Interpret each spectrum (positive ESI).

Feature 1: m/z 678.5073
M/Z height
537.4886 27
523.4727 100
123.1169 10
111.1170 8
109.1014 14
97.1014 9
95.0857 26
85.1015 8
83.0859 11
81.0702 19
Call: Ion formula C36H73NO8P+; adduct and structure open. Class: Glycerophospholipids. Confidence 0.99. Retention time: 360 s.
Assigned peaks: 537.4886 = C34H65O4+; 523.4727 = C33H63O4+; 123.1169 = C9H15+; 111.1170 = C8H15+; 109.1014 = C8H13+; 97.1014 = C7H13+; 95.0857 = C7H11+; 85.1015 = C6H13+; 83.0859 = C6H11+; 81.0702 = C6H9+

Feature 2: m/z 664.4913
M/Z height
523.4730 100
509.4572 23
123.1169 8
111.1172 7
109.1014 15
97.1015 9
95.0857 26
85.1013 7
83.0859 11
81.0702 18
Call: phosphatidylethanolamine; PE 30:0; C35H70NO8P; [M+H]+. Only the total of carbons and double bonds is known. Retention time: 353 s.
Assigned peaks: 523.4730 = C33H63O4+; 509.4572 = C32H61O4+; 123.1169 = C9H15+; 111.1172 = C8H15+; 109.1014 = C8H13+; 97.1015 = C7H13+; 95.0857 = C7H11+; 85.1013 = C6H13+; 83.0859 = C6H11+; 81.0702 = C6H9+

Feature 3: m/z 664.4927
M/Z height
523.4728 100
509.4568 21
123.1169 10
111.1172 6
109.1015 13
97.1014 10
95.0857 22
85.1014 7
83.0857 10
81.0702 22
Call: Level 3: PE 30:0 | C35H70NO8P | [M+H]+. Only the total of carbons and double bonds is known. Retention time: 361 s.
Assigned peaks: 523.4728 = C33H63O4+; 509.4568 = C32H61O4+; 123.1169 = C9H15+; 111.1172 = C8H15+; 109.1015 = C8H13+; 97.1014 = C7H13+; 95.0857 = C7H11+; 85.1014 = C6H13+; 83.0857 = C6H11+; 81.0702 = C6H9+

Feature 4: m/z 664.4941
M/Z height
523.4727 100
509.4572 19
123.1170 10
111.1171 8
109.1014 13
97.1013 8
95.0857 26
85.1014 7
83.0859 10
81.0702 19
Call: PE 30:0, C35H70NO8P, [M+H]+; phosphatidylethanolamine by its class-specific fragments. Retention time: 355 s.
Assigned peaks: 523.4727 = C33H63O4+; 509.4572 = C32H61O4+; 123.1170 = C9H15+; 111.1171 = C8H15+; 109.1014 = C8H13+; 97.1013 = C7H13+; 95.0857 = C7H11+; 85.1014 = C6H13+; 83.0859 = C6H11+; 81.0702 = C6H9+

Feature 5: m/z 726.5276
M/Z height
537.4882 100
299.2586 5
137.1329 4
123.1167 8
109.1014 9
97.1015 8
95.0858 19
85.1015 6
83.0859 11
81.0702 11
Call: Fragments are those of a phosphatidylglycerol (or its isomer BMP). Mass fits PG 31:0, C37H73O10P, as [M+NH4]+. Retention time: 348 s.
Assigned peaks: 537.4882 = C34H65O4+; 299.2586 = C18H35O3+; 137.1329 = C10H17+; 123.1167 = C9H15+; 109.1014 = C8H13+; 97.1015 = C7H13+; 95.0858 = C7H11+; 85.1015 = C6H13+; 83.0859 = C6H11+; 81.0702 = C6H9+

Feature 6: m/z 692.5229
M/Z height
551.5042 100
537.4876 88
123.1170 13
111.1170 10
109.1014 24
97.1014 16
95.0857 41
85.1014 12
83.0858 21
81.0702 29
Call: Level 3: PE 32:0 | C37H74NO8P | [M+H]+. Retention time: 347 s.
Assigned peaks: 551.5042 = C35H67O4+; 537.4876 = C34H65O4+; 123.1170 = C9H15+; 111.1170 = C8H15+; 109.1014 = C8H13+; 97.1014 = C7H13+; 95.0857 = C7H11+; 85.1014 = C6H13+; 83.0858 = C6H11+; 81.0702 = C6H9+

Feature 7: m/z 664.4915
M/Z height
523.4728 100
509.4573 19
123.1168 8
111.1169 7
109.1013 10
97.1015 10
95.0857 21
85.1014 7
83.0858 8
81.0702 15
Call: phosphatidylethanolamine; PE 30:0; C35H70NO8P; [M+H]+. Retention time: 348 s.
Assigned peaks: 523.4728 = C33H63O4+; 509.4573 = C32H61O4+; 123.1168 = C9H15+; 111.1169 = C8H15+; 109.1013 = C8H13+; 97.1015 = C7H13+; 95.0857 = C7H11+; 85.1014 = C6H13+; 83.0858 = C6H11+; 81.0702 = C6H9+

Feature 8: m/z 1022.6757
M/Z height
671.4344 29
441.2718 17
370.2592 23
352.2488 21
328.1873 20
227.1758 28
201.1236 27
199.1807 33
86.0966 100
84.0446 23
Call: Ion C52H92N7O13+, likely [M+H]+ of C52H91N7O13; structure open. Class: Peptidomimetics. Confidence 0.98. Retention time: 347 s.
Assigned peaks: 441.2718 = C21H37N4O6+; 370.2592 = C20H36NO5+; 227.1758 = C12H23N2O2+; 201.1236 = C9H17N2O3+; 199.1807 = C11H23N2O+; 86.0966 = C5H12N+; 84.0446 = C4H6NO+
Ranked candidates for C52H91N7O13 [M+H]+: 0.44 CC(C)CCCCCCCCCC1CC(=O)NC(CCC(=O)O)C(=O)NC(CC(C)C)C(=O)NC(CC(C)C)C(=O)NC(C(C)C)C(=O)NC(CC(=O)O)C(=O)NC(CC(C)C)C(=O)NC(C(C)C)C(=O)O1; 0.12 CCC(C)CCCCCCCCC1CC(=O)NC(CCC(=O)O)C(=O)NC(CC(C)C)C(=O)NC(CC(C)C)C(=O)NC(C(C)C)C(=O)NC(CC(=O)O)C(=O)NC(CC(C)C)C(=O)NC(C(C)C)C(=O)O1; 0.04 CCCCCCCCCCCCCC1OC(=O)C(CC(C)C)NC(=O)C(CC(C)C)NC(=O)C(CC(=O)O)NC(=O)C(C(C)C)NC(=O)C(CC(C)C)NC(=O)C(C(C)C)NC(=O)C(CCC(=O)O)NC1=O; 0.40 something else

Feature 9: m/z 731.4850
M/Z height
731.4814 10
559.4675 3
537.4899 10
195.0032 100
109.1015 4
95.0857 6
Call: Ion C37H73NaO10P+, likely [M+Na]+ of C37H73O10P; structure open. Class: Glycerophospholipids. Confidence 0.98. Retention time: 353 s.
Assigned peaks: 731.4814 = C37H73NaO10P+ (precursor); 537.4899 = C34H65O4+; 195.0032 = C3H9NaO6P+; 109.1015 = C8H13+; 95.0857 = C7H11+

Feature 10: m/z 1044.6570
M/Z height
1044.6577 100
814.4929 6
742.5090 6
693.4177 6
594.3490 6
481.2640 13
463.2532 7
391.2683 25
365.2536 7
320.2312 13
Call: Ion C52H91N7NaO13+, likely [M+Na]+ of C52H91N7O13; structure open. Class: Peptidomimetics. Confidence 0.98. Retention time: 347 s.
Assigned peaks: 1044.6577 = C52H91N7NaO13+ (precursor); 320.2312 = C16H31N3NaO2+
Ranked candidates for C52H91N7O13 [M+Na]+: 0.28 CC(C)CCCCCCCCCC1CC(=O)NC(CCC(=O)O)C(=O)NC(CC(C)C)C(=O)NC(CC(C)C)C(=O)NC(C(C)C)C(=O)NC(CC(=O)O)C(=O)NC(CC(C)C)C(=O)NC(C(C)C)C(=O)O1; 0.05 CCC(C)CCCCCCCCC1CC(=O)NC(CCC(=O)O)C(=O)NC(CC(C)C)C(=O)NC(CC(C)C)C(=O)NC(C(C)C)C(=O)NC(CC(=O)O)C(=O)NC(CC(C)C)C(=O)NC(C(C)C)C(=O)O1; 0.03 CCCC1NC(=O)C(CC(=O)O)NC(=O)C(C(C)C)NC(=O)C(CC(C)C)NC(=O)C(CC(C)C)NC(=O)C(CCC(=O)O)NC(=O)CC(CCCCCCCCCC(C)C)OC(=O)C(CC(C)C)NC1=O; 0.64 something else

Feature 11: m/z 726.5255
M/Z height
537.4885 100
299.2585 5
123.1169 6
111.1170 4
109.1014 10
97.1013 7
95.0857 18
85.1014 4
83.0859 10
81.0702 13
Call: PG 31:0, C37H73O10P, [M+NH4]+; phosphatidylglycerol (or its isomer BMP) by its class-specific fragments. Only the total of carbons and double bonds is known. Retention time: 351 s.
Assigned peaks: 537.4885 = C34H65O4+; 299.2585 = C18H35O3+; 123.1169 = C9H15+; 111.1170 = C8H15+; 109.1014 = C8H13+; 97.1013 = C7H13+; 95.0857 = C7H11+; 85.1014 = C6H13+; 83.0859 = C6H11+; 81.0702 = C6H9+

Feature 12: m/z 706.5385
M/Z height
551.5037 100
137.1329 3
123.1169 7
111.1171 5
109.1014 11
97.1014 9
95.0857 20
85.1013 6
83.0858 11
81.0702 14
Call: Ion formula C38H77NO8P+; adduct and structure open. Class: Glycerophospholipids. Confidence 1.00. Retention time: 350 s.
Assigned peaks: 551.5037 = C35H67O4+; 123.1169 = C9H15+; 111.1171 = C8H15+; 109.1014 = C8H13+; 97.1014 = C7H13+; 95.0857 = C7H11+; 85.1013 = C6H13+; 83.0858 = C6H11+; 81.0702 = C6H9+

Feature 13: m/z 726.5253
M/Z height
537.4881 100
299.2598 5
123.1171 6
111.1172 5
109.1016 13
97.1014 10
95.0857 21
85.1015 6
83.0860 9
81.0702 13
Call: Level 3: PG 31:0 | C37H73O10P | [M+NH4]+. Retention time: 360 s.
Assigned peaks: 537.4881 = C34H65O4+; 123.1171 = C9H15+; 111.1172 = C8H15+; 109.1016 = C8H13+; 97.1014 = C7H13+; 95.0857 = C7H11+; 85.1015 = C6H13+; 83.0860 = C6H11+; 81.0702 = C6H9+

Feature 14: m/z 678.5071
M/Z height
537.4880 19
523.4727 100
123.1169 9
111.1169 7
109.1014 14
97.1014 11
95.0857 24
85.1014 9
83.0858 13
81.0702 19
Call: Ion formula C36H73NO8P+; adduct and structure open. Class: Glycerophospholipids. Confidence 0.99. Retention time: 349 s.
Assigned peaks: 537.4880 = C34H65O4+; 523.4727 = C33H63O4+; 123.1169 = C9H15+; 111.1169 = C8H15+; 109.1014 = C8H13+; 97.1014 = C7H13+; 95.0857 = C7H11+; 85.1014 = C6H13+; 83.0858 = C6H11+; 81.0702 = C6H9+

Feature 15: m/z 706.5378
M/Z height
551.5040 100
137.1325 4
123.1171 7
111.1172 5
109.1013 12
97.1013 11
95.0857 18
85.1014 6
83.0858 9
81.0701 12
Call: Ion formula C38H77NO8P+; adduct and structure open. Class: Glycerophospholipids. Confidence 1.00. Retention time: 355 s.
Assigned peaks: 551.5040 = C35H67O4+; 137.1325 = C10H17+; 123.1171 = C9H15+; 111.1172 = C8H15+; 109.1013 = C8H13+; 97.1013 = C7H13+; 95.0857 = C7H11+; 85.1014 = C6H13+; 83.0858 = C6H11+; 81.0701 = C6H9+

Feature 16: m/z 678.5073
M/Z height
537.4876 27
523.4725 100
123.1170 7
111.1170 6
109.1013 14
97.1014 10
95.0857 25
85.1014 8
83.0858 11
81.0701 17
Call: Ion formula C36H73NO8P+; adduct and structure open. Class: Glycerophospholipids. Confidence 0.99. Retention time: 355 s.
Assigned peaks: 537.4876 = C34H65O4+; 523.4725 = C33H63O4+; 123.1170 = C9H15+; 111.1170 = C8H15+; 109.1013 = C8H13+; 97.1014 = C7H13+; 95.0857 = C7H11+; 85.1014 = C6H13+; 83.0858 = C6H11+; 81.0701 = C6H9+

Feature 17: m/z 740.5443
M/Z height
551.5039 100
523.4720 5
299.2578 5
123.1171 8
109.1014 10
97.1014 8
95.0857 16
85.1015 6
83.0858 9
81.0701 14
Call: Lipid: PG 32:0 (C38H75O10P, [M+NH4]+). Sum composition; the individual chains are not resolved. Retention time: 357 s.
Assigned peaks: 551.5039 = C35H67O4+; 523.4720 = C33H63O4+; 299.2578 = C18H35O3+; 123.1171 = C9H15+; 109.1014 = C8H13+; 97.1014 = C7H13+; 95.0857 = C7H11+; 85.1015 = C6H13+; 83.0858 = C6H11+; 81.0701 = C6H9+

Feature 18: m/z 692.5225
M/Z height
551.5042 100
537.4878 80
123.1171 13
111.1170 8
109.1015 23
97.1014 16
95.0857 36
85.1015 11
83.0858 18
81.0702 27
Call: Fragments are those of a phosphatidylethanolamine. Mass fits PE 32:0, C37H74NO8P, as [M+H]+. Only the total of carbons and double bonds is known. Retention time: 356 s.
Assigned peaks: 551.5042 = C35H67O4+; 537.4878 = C34H65O4+; 123.1171 = C9H15+; 111.1170 = C8H15+; 109.1015 = C8H13+; 97.1014 = C7H13+; 95.0857 = C7H11+; 85.1015 = C6H13+; 83.0858 = C6H11+; 81.0702 = C6H9+

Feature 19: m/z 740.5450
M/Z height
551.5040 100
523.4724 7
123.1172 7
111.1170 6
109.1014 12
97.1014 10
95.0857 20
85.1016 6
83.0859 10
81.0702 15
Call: PG 32:0, C38H75O10P, [M+NH4]+; phosphatidylglycerol (or its isomer BMP) by its class-specific fragments. Sum composition; the individual chains are not resolved. Retention time: 352 s.
Assigned peaks: 551.5040 = C35H67O4+; 523.4724 = C33H63O4+; 123.1172 = C9H15+; 111.1170 = C8H15+; 109.1014 = C8H13+; 97.1014 = C7H13+; 95.0857 = C7H11+; 85.1016 = C6H13+; 83.0859 = C6H11+; 81.0702 = C6H9+

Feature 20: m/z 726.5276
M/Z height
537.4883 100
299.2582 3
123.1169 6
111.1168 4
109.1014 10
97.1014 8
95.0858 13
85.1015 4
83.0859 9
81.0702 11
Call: phosphatidylglycerol (or its isomer BMP); PG 31:0; C37H73O10P; [M+NH4]+. Only the total of carbons and double bonds is known. Retention time: 357 s.
Assigned peaks: 537.4883 = C34H65O4+; 123.1169 = C9H15+; 111.1168 = C8H15+; 109.1014 = C8H13+; 97.1014 = C7H13+; 95.0858 = C7H11+; 83.0859 = C6H11+; 81.0702 = C6H9+

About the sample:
Sample origin: Bacillus subtilis
Instrument: Q Exactive
Data set: Bacillus-Fungus interaction IV
